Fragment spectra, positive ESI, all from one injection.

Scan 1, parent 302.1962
peak(302.194, 999) "C15H28NO5+ precursor"
peak(81.070, 923) "C6H9+"
peak(85.028, 630) "C4H5O2+"
peak(99.080, 613) "C6H11O+"
peak(60.081, 201) "C3H10N+"
peak(86.096, 155) "C5H12N+"
peak(84.081, 153) "C5H10N+"
peak(243.121, 95)
peak(196.169, 94) "C12H22NO+"
peak(143.117, 87)
peak(79.054, 69) "C6H7+"
peak(132.102, 67) "C6H14NO2+"
peak(72.081, 58) "C4H10N+"
peak(144.101, 54) "C7H14NO2+"
peak(130.086, 41) "C6H12NO2+"
peak(189.124, 40)
peak(55.054, 38) "C4H7+"
peak(224.897, 38)
peak(218.004, 32)
peak(123.080, 31)
peak(103.039, 31)
peak(141.091, 31)
ID: Level 3: CAR 8:1;O | C15H27NO5 | [M+H]+. Retention 236 s.

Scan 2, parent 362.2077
peak(120.081, 999) "C8H10N+"
peak(116.071, 457) "C5H10NO2+"
peak(247.144, 435) "C14H19N2O2+"
peak(70.065, 431) "C4H8N+"
peak(263.139, 243) "C14H19N2O3+ loss of C5H9NO"
peak(100.076, 128) "C5H10NO+"
peak(362.204, 117) "C19H28N3O4+ precursor"
peak(201.139, 102) "C13H17N2+"
peak(72.081, 87) "C4H10N+"
peak(230.117, 65) "C14H16NO2+"
peak(219.150, 62)
peak(202.123, 51) "C13H16NO+"
peak(245.129, 44) "C14H17N2O2+"
peak(217.134, 44)
peak(56.050, 44) "C3H6N+"
peak(103.055, 38)
ID: Likely formula C19H27N3O4 ([M+H]+, ion C19H28N3O4+). Likely class: Carboxylic acids and derivatives. Confidence 1.00. Retention 237 s.
Structure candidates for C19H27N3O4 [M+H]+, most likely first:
- NCCCCC(=O)NC(Cc1ccccc1)C(=O)N1CCCC1C(=O)O (in silico): 0.17
- Val-Phe-Pro, CC(C)C(N)C(=O)NC(Cc1ccccc1)C(=O)N1CCCC1C(=O)O: 0.04
- something else: 0.79

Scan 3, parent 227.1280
peak(85.065, 999) "C5H9O+"
peak(131.085, 742) "C10H11+ loss of C2H8O4"
peak(191.107, 663) "C12H15O2+ loss of 2 H2O"
peak(149.096, 615) "C10H13O+ loss of C2H6O3"
peak(209.117, 607) "C12H17O3+ loss of H2O"
peak(121.101, 517) "C9H13+"
peak(79.054, 348) "C6H7+"
peak(67.054, 334) "C5H7+"
peak(227.128, 324) "C12H19O4+ precursor"
peak(167.106, 311) "C10H15O2+ loss of C2H4O2"
peak(145.101, 266) "C11H13+ loss of CH6O4"
peak(163.112, 262) "C11H15O+ loss of CH2O2 + H2O"
peak(93.070, 253) "C7H9+"
peak(107.085, 231) "C8H11+"
peak(119.085, 214) "C9H11+"
peak(105.070, 198) "C8H9+"
peak(71.049, 182) "C4H7O+"
peak(162.967, 171)
peak(111.044, 157) "C6H7O2+"
peak(121.064, 132) "C8H9O+"
peak(165.090, 100) "C10H13O2+ loss of C2H6O2"
peak(95.049, 95) "C6H7O+"
ID: Composition C12H19O4+; not identified further. Likely class: Fatty Acyls. Confidence 1.00. Retention 238 s.

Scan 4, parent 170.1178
peak(97.101, 999) "C7H13+ loss of C2H3NO2"
peak(125.096, 828) "C8H13O+ loss of CH3NO"
peak(107.085, 803) "C8H11+ loss of CH5NO2"
peak(83.085, 790) "C6H11+ loss of C3H5NO2"
peak(55.054, 782) "C4H7+"
peak(170.117, 627) "C9H16NO2+ precursor"
peak(79.054, 482) "C6H7+ loss of C3H9NO2"
peak(124.112, 422) "C8H14N+ loss of CH2O2"
peak(135.080, 348) "C9H11O+ loss of H2O + NH3"
peak(67.054, 332) "C5H7+"
peak(142.123, 260)
peak(57.070, 227)
peak(93.070, 197) "C7H9+ loss of C2H7NO2"
peak(81.070, 189) "C6H9+ loss of C3H7NO2"
peak(86.060, 175) "C4H8NO+ loss of C5H8O"
peak(153.090, 149)
peak(100.112, 136) "C6H14N+ loss of C3H2O2"
peak(55.018, 120) "C3H3O+"
peak(109.101, 115)
peak(69.070, 109) "C5H9+"
peak(69.034, 108) "C4H5O+"
peak(146.961, 102)
ID: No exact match. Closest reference: Azelaic acid, O=C(O)CCCCCCCC(=O)O ([M+H-H2O]+ 171.1016), shifted by -0.9840 (+HN -O). That gives C9H16NO2+. The formula is firmer than the structure. Retention 238 s.

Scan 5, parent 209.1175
peak(131.085, 999) "C10H11+ loss of C2H6O3"
peak(121.101, 859) "C9H13+ loss of C3H4O3"
peak(149.096, 846) "C10H13O+ loss of C2H4O2"
peak(191.107, 771) "C12H15O2+ loss of H2O"
peak(163.111, 702) "C11H15O+ loss of CH2O2"
peak(209.117, 623) "C12H17O3+ precursor"
peak(107.085, 600) "C8H11+"
peak(79.054, 597) "C6H7+"
peak(145.101, 410) "C11H13+ loss of CH2O2 + H2O"
peak(93.070, 388) "C7H9+"
peak(121.065, 328) "C8H9O+ loss of C4H8O2"
peak(135.117, 286) "C10H15+ loss of C2H2O3"
peak(105.070, 271) "C8H9+"
peak(119.086, 213) "C9H11+ loss of C3H6O3"
peak(71.049, 204) "C4H7O+"
peak(107.049, 178) "C7H7O+"
peak(67.054, 154) "C5H7+"
peak(117.070, 136) "C9H9+ loss of C3H8O3"
peak(69.070, 100) "C5H9+"
peak(81.070, 93) "C6H9+"
peak(153.054, 88) "C8H9O3+ loss of C4H8"
peak(95.049, 81) "C6H7O+"
ID: Composition C12H17O3+; not identified further. Confidence 1.00. Retention 239 s.

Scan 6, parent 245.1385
peak(121.101, 999) "C9H13+"
peak(163.112, 216) "C11H15O+ loss of CH6O4"
peak(191.107, 196) "C12H15O2+ loss of 3 H2O"
peak(227.128, 183) "C12H19O4+ loss of H2O"
peak(181.122, 129) "C11H17O2+ loss of CH2O2 + H2O"
peak(119.086, 85) "C9H11+"
peak(135.117, 81) "C10H15+"
peak(209.117, 80) "C12H17O3+ loss of 2 H2O"
peak(149.096, 71) "C10H13O+ loss of C2H8O4"
peak(93.070, 70) "C7H9+"
peak(145.101, 63) "C11H13+"
peak(79.054, 57) "C6H7+"
peak(131.085, 51) "C10H11+"
peak(107.085, 47) "C8H11+"
peak(67.054, 34)
ID: Likely formula C12H20O5 ([M+H]+, ion C12H21O5+). Confidence 0.98. Retention 239 s.

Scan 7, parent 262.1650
peak(121.101, 999) "C9H13+"
peak(227.128, 594) "C12H19O4+ loss of H2O + NH3"
peak(163.112, 238) "C11H15O+ loss of CH9NO4"
peak(191.106, 207) "C12H15O2+ loss of H9NO3"
peak(181.122, 142) "C11H17O2+ loss of CH7NO3"
peak(209.117, 127) "C12H17O3+ loss of 2 H2O + NH3"
peak(119.085, 75) "C9H11+"
peak(93.070, 70) "C7H9+"
peak(135.117, 66) "C10H15+"
peak(149.096, 65) "C10H13O+"
peak(145.101, 52) "C11H13+"
peak(131.086, 52) "C10H11+"
peak(79.054, 48) "C6H7+"
ID: Likely formula C12H20O5 ([M+NH4]+, ion C12H24NO5+). Confidence 0.99. Retention 239 s.

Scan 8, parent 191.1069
peak(163.112, 999) "C11H15O+ loss of CO"
peak(131.086, 776) "C10H11+ loss of C2H4O2"
peak(135.117, 506) "C10H15+ loss of C2O2"
peak(191.106, 503) "C12H15O2+ precursor"
peak(119.086, 456) "C9H11+ loss of C3H4O2"
peak(145.101, 453) "C11H13+ loss of CH2O2"
peak(93.070, 349) "C7H9+ loss of C5H6O2"
peak(79.054, 258) "C6H7+"
peak(117.070, 221) "C9H9+ loss of C3H6O2"
peak(67.054, 214) "C5H7+"
peak(107.086, 206) "C8H11+ loss of C4H4O2"
peak(149.096, 195) "C10H13O+ loss of C2H2O"
peak(173.096, 129) "C12H13O+ loss of H2O"
peak(81.070, 119) "C6H9+"
peak(105.070, 113) "C8H9+ loss of C4H6O2"
peak(59.049, 112) "C3H7O+"
peak(121.101, 107) "C9H13+ loss of C3H2O2"
peak(147.080, 98) "C10H11O+ loss of C2H4O"
peak(123.973, 50)
peak(55.054, 46) "C4H7+"
peak(110.001, 44)
peak(126.091, 43)
ID: Composition C12H15O2+; not identified further. May be an in-source fragment. Confidence 1.00. Retention 239 s.

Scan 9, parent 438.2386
peak(147.044, 999) "C9H7O2+"
peak(204.102, 523) "C12H14NO2+"
peak(438.238, 486) "C25H32N3O4+ precursor"
peak(292.201, 338) "C16H26N3O2+"
peak(119.049, 213) "C8H7O+"
peak(72.081, 213) "C4H10N+"
peak(275.175, 84) "C16H23N2O2+"
peak(91.054, 60)
peak(203.117, 54) "C12H15N2O+"
peak(274.191, 49) "C16H24N3O+"
peak(70.065, 38)
peak(221.128, 36) "C12H17N2O2+"
ID: Level 3: C25H31N3O4 | [M+H]+ | Dicoumaroyl Spermidine or isomer | O=C(C=Cc1ccc(O)cc1)NCCCCNCCCNC(=O)C=Cc1ccc(O)cc1. (Benzenoids > Benzene and substituted derivatives). Retention 240 s.

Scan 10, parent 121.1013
peak(121.101, 999) "C9H13+ precursor"
peak(93.070, 797) "C7H9+ loss of C2H4"
peak(79.054, 742) "C6H7+ loss of C3H6"
peak(67.054, 421) "C5H7+ loss of C4H6"
peak(55.054, 36) "C4H7+ loss of C5H6"
ID: Composition C9H13+; not identified further. Confidence 0.98. Retention 240 s.

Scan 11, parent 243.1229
peak(119.086, 999) "C9H11+"
peak(179.107, 720) "C11H15O2+ loss of CH2O2 + H2O"
peak(165.091, 429) "C10H13O2+ loss of C2H6O3"
peak(137.096, 308) "C9H13O+"
peak(161.096, 257) "C11H13O+ loss of CH6O4"
peak(133.101, 215) "C10H13+"
peak(225.112, 190) "C12H17O4+ loss of H2O"
peak(207.101, 170) "C12H15O3+ loss of 2 H2O"
peak(189.091, 115) "C12H13O2+ loss of 3 H2O"
peak(117.070, 87) "C9H9+"
peak(147.080, 71) "C10H11O+ loss of C2H8O4"
peak(243.122, 62) "C12H19O5+ precursor"
peak(125.060, 59) "C7H9O2+"
peak(105.070, 45) "C8H9+"
ID: Composition C12H19O5+; not identified further. Confidence 1.00. Retention 244 s.

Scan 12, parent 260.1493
peak(119.085, 999) "C9H11+"
peak(179.107, 972) "C11H15O2+ loss of CH7NO3"
peak(225.112, 875) "C12H17O4+ loss of H2O + NH3"
peak(165.091, 571) "C10H13O2+ loss of C2H9NO3"
peak(161.096, 364) "C11H13O+ loss of CH9NO4"
peak(243.122, 332) "C12H19O5+ loss of NH3"
peak(137.096, 284) "C9H13O+"
peak(207.101, 274) "C12H15O3+ loss of 2 H2O + NH3"
peak(133.101, 233) "C10H13+"
peak(189.090, 163) "C12H13O2+ loss of H9NO3"
peak(139.112, 132) "C9H15O+"
peak(85.028, 98) "C4H5O2+"
peak(147.080, 63) "C10H11O+"
peak(117.070, 60) "C9H9+"
peak(125.059, 50) "C7H9O2+"
peak(105.070, 44) "C8H9+"
peak(107.086, 39)
peak(79.054, 31)
ID: Composition C12H22NO5+; not identified further. Confidence 1.00. Retention 244 s.

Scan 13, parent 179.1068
peak(119.086, 999) "C9H11+ loss of C2H4O2"
peak(133.101, 238) "C10H13+ loss of CH2O2"
peak(179.106, 159) "C11H15O2+ precursor"
peak(76.021, 154)
peak(137.096, 130) "C9H13O+ loss of C2H2O"
peak(161.096, 114) "C11H13O+ loss of H2O"
peak(105.070, 73) "C8H9+ loss of C3H6O2"
peak(117.070, 50) "C9H9+ loss of C2H6O2"
peak(79.054, 34)
ID: Composition C11H15O2+; not identified further. Confidence 1.00. Co-elutes with scan 11, which gives this ion as a fragment: possibly formed in the source. Retention 244 s.

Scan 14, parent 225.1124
peak(119.086, 999) "C9H11+"
peak(179.107, 345) "C11H15O2+ loss of CH2O2"
peak(137.096, 280) "C9H13O+ loss of C3H4O3"
peak(165.091, 250) "C10H13O2+ loss of C2H4O2"
peak(133.101, 225) "C10H13+ loss of C2H4O4"
peak(161.096, 223) "C11H13O+ loss of CH2O2 + H2O"
peak(93.070, 95) "C7H9+"
peak(117.070, 75) "C9H9+"
peak(79.054, 73) "C6H7+"
peak(105.070, 68) "C8H9+"
peak(147.081, 64) "C10H11O+ loss of C2H6O3"
peak(125.060, 58) "C7H9O2+"
peak(189.091, 57) "C12H13O2+ loss of 2 H2O"
peak(94.073, 46)
peak(67.054, 44) "C5H7+"
peak(165.055, 40)
peak(166.058, 36)
peak(95.049, 34)
peak(107.085, 33)
peak(207.102, 33)
ID: Composition C12H17O4+; not identified further. Confidence 1.00. Retention 244 s.

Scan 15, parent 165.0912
peak(119.085, 999) "C9H11+ loss of CH2O2"
peak(137.096, 253) "C9H13O+ loss of CO"
peak(91.067, 91)
peak(165.091, 79) "C10H13O2+ precursor"
peak(122.060, 55)
peak(123.064, 44)
peak(147.081, 41) "C10H11O+ loss of H2O"
peak(67.054, 37)
ID: Composition C10H13O2+; not identified further. Confidence 1.00. Retention 244 s.

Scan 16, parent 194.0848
peak(132.048, 999) "C5H10NOS+ loss of C2H6O2"
peak(72.044, 925) "C3H6NO+"
peak(135.044, 435)
peak(106.032, 259) "C3H8NOS+ loss of C4H8O2"
peak(88.021, 192) "C3H6NS+"
peak(58.065, 96) "C3H8N+"
peak(59.049, 67) "C3H7O+"
peak(107.049, 62) "C7H7O+ loss of H9NO2S"
peak(89.060, 53) "C4H9O2+"
ID: Likely formula C7H15NO3S ([M+H]+, ion C7H16NO3S+). Confidence 0.94. Retention 247 s.
Structure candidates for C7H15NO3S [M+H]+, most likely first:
- CN(C)C(=S)OCCOCCO (in silico): 0.10
- CC(OCCO)SC(=O)N(C)C (in silico): 0.03
- something else: 0.87

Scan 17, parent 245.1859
peak(72.081, 999) "C4H10N+"
peak(146.117, 403) "C7H16NO2+ loss of C5H9NO"
peak(86.096, 358) "C5H12N+"
peak(55.054, 107) "C4H7+"
peak(245.186, 69) "C12H25N2O3+ precursor"
ID: Likely formula C12H24N2O3 ([M+H]+, ion C12H25N2O3+). Likely class: Carboxylic acids and derivatives. Confidence 1.00. Retention 249 s.

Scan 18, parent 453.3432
peak(453.343, 999) "C24H45N4O4+ precursor"
peak(114.091, 810) "C6H12NO+"
peak(96.081, 388) "C6H10N+"
peak(435.332, 376) "C24H43N4O3+ loss of H2O"
peak(209.165, 359) "C12H21N2O+"
peak(113.107, 197) "C6H13N2+"
peak(322.248, 179) "C18H32N3O2+"
peak(69.070, 143) "C5H9+"
peak(226.191, 102) "C12H24N3O+"
peak(228.159, 79) "C12H22NO3+"
peak(227.175, 57) "C12H23N2O2+"
peak(79.054, 53) "C6H7+"
peak(340.260, 28)
peak(339.275, 27)
peak(120.081, 26)
ID: Composition C24H45N4O4+; not identified further. Likely class: Lactams. Confidence 0.99. Retention 251 s.

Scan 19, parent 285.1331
peak(69.033, 999) "C4H5O+"
peak(121.065, 413) "C8H9O+"
peak(129.055, 410) "C6H9O3+"
peak(83.049, 347) "C5H7O+"
peak(93.070, 295) "C7H9+"
peak(85.028, 289) "C4H5O2+"
peak(111.044, 244) "C6H7O2+"
peak(147.065, 207) "C6H11O4+"
peak(165.076, 171) "C6H13O5+"
peak(57.034, 115) "C3H5O+"
peak(55.054, 105) "C4H7+"
peak(61.029, 95) "C2H5O2+"
peak(103.039, 92) "C4H7O3+"
peak(87.044, 90) "C4H7O2+"
peak(71.049, 72) "C4H7O+"
peak(99.044, 69) "C5H7O2+"
peak(81.033, 56) "C5H5O+"
peak(55.018, 53) "C3H3O+"
peak(105.070, 40)
peak(73.028, 35)
ID: Likely formula C14H20O6 ([M+H]+, ion C14H21O6+). Confidence 0.99. Retention 251 s.
Structure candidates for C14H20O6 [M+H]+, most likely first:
- Cc1ccc(C2OCC(O)C(C(O)C(O)CO)O2)cc1: 0.11
- Cc1ccc(C2OC(CO)C(O)C(C(O)CO)O2)cc1: 0.09
- OCC(O)C1OCc2ccccc2COC1C(O)CO: 0.06
- something else: 0.74

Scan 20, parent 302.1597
peak(69.033, 999) "C4H5O+"
peak(165.076, 959) "C6H13O5+"
peak(129.054, 734) "C6H9O3+"
peak(121.065, 562) "C8H9O+"
peak(83.049, 378) "C5H7O+"
peak(111.044, 359) "C6H7O2+"
peak(147.065, 350) "C6H11O4+"
peak(93.070, 307) "C7H9+"
peak(85.028, 256) "C4H5O2+"
peak(87.044, 173) "C4H7O2+"
peak(57.034, 132) "C3H5O+"
peak(91.062, 122)
peak(103.039, 116) "C4H7O3+"
peak(105.070, 99) "C8H9+"
peak(55.054, 80) "C4H7+"
peak(61.029, 72) "C2H5O2+"
peak(99.044, 68) "C5H7O2+"
peak(71.049, 68) "C4H7O+"
peak(55.018, 55) "C3H3O+"
peak(81.034, 44) "C5H5O+"
peak(73.029, 44) "C3H5O2+"
peak(91.039, 40) "C3H7O3+"
ID: Likely formula C14H20O6 ([M+NH4]+, ion C14H24NO6+). Confidence 0.99. Retention 252 s.
Structure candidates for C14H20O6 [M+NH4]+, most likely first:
- Cc1ccc(C2OC(CO)C(O)C(C(O)CO)O2)cc1: 0.17
- Cc1ccc(C2OCC(O)C(C(O)C(O)CO)O2)cc1: 0.12
- something else: 0.71

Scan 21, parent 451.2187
peak(120.081, 999) "C8H10N+"
peak(86.096, 227) "C5H12N+"
peak(281.113, 208) "C13H17N2O5+"
peak(143.118, 137) "C7H15N2O+"
peak(171.112, 42) "C8H15N2O2+"
peak(70.065, 36)
ID: Likely formula C21H30N4O7 ([M+H]+, ion C21H31N4O7+). Likely class: Polypeptides. Confidence 0.99. Retention 252 s.

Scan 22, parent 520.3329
peak(89.060, 999) "C4H9O2+ (*CCOCCO)"
peak(133.086, 611) "C6H13O3+ (*CCOCCOCCO)"
peak(177.112, 264) "C8H17O4+ (*CCOCCOCCOCCO)"
peak(503.306, 225) "C22H47O12+ loss of NH3"
peak(87.044, 70) "C4H7O2+"
peak(221.137, 45) "C10H21O5+ (*CCOCCOCCOCCOCCO)"
peak(107.070, 40)
peak(131.071, 39) "C6H11O3+"
peak(283.176, 32)
ID: Putatively undecaethylene glycol (C22H46O12, [M+NH4]+): OCCOCCOCCOCCOCCOCCOCCOCCOCCOCCOCCO. Class: Organooxygen compounds. Retention 253 s.

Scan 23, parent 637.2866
peak(452.217, 999) "C25H30N3O5+"
peak(311.139, 970) "C18H19N2O3+"
peak(164.070, 793) "C9H10NO2+"
peak(166.086, 540) "C9H12NO2+"
peak(619.274, 447) "C33H39N4O8+ loss of H2O"
peak(136.076, 392) "C8H10NO+"
peak(279.112, 223) "C17H15N2O2+"
peak(140.071, 220) "C7H10NO2+"
peak(478.195, 211) "C26H28N3O6+"
peak(239.118, 200) "C15H15N2O+"
peak(148.075, 189) "C9H10NO+"
peak(313.153, 178) "C18H21N2O3+"
peak(593.293, 171)
peak(312.146, 170) "C18H20N2O3+•"
peak(339.133, 163) "C19H19N2O4+"
peak(337.119, 158) "C19H17N2O4+"
peak(307.164, 144) "C16H23N2O4+"
peak(287.138, 128) "C16H19N2O3+"
peak(122.060, 126) "C7H8NO+"
peak(297.123, 121) "C17H17N2O3+"
peak(70.065, 118) "C4H8N+"
peak(385.139, 116) "C20H21N2O6+"
ID: Likely formula C33H40N4O9 ([M+H]+, ion C33H41N4O9+). Likely class: Tetrapyrroles and derivatives. Confidence 0.93. Retention 255 s.
Structure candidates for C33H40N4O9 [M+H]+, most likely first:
- CC1=C(CCC(=O)O)C(=Cc2[nH]c(CC3NC(=O)C(C(O)CO)=C3C)c(C)c2CCC(=O)O)N=C1C=C1NC(=O)C(C)=C1CCO (in silico): 0.06
- Cc1c(C=O)[nH]c(Cc2[nH]c3c(c2C)C(=O)C(C(=O)O)C3c2[nH]c(CC3NC(=O)C(CO)C3C)c(C)c2CCC(=O)O)c1CCO (in silico): 0.05
- something else: 0.89

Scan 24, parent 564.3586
peak(89.060, 999) "C4H9O2+ (*CCOCCO)"
peak(133.086, 662) "C6H13O3+ (*CCOCCOCCO)"
peak(177.112, 241) "C8H17O4+ (*CCOCCOCCOCCO)"
peak(547.332, 194) "C24H51O13+ loss of NH3"
peak(87.044, 114) "C4H7O2+"
peak(221.138, 47) "C10H21O5+ (*CCOCCOCCOCCOCCO)"
peak(131.070, 42) "C6H11O3+"
peak(107.070, 35)
peak(70.065, 33)
ID: Putatively dodecaethylene glycol (C24H50O13, [M+NH4]+): OCCOCCOCCOCCOCCOCCOCCOCCOCCOCCOCCOCCO. Compound class: Organic oxygen compounds > Organooxygen compounds. Retention 259 s.

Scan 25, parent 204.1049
peak(187.079, 999) "C9H15O2S+ loss of NH3"
peak(100.112, 980) "C6H14N+"
peak(204.105, 743) "C9H18NO2S+ precursor"
peak(81.070, 568) "C6H9+"
peak(58.995, 487) "C2H3S+"
peak(158.100, 342) "C8H16NS+ loss of CH2O2"
peak(86.990, 342) "C3H3OS+"
peak(55.054, 289) "C4H7+"
peak(115.058, 198) "C6H11S+ loss of C3H7NO2"
peak(105.000, 195) "C3H5O2S+ loss of C6H13N"
peak(76.021, 193) "C2H6NS+"
peak(73.011, 132) "C3H5S+"
peak(83.085, 120) "C6H11+"
peak(116.053, 97) "C5H10NS+ loss of C4H8O2"
peak(79.054, 97) "C6H7+"
peak(55.018, 87) "C3H3O+"
peak(61.011, 68) "C2H5S+"
peak(141.073, 66) "C8H13S+ loss of CH5NO2"
peak(74.006, 46) "C2H4NS+"
peak(88.039, 45) "C3H6NO2+"
peak(112.112, 44) "C7H14N+ loss of C2H4O2S"
peak(88.021, 36)
ID: Composition C9H18NO2S+; not identified further. Likely class: Carboxylic acids and derivatives. Confidence 1.00. Retention 264 s.

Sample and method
Sample origin: Mus musculus
Instrument: Q Exactive
Sample: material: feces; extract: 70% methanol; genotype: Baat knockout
Project: BAAT knockout mouse metabolome
Accession: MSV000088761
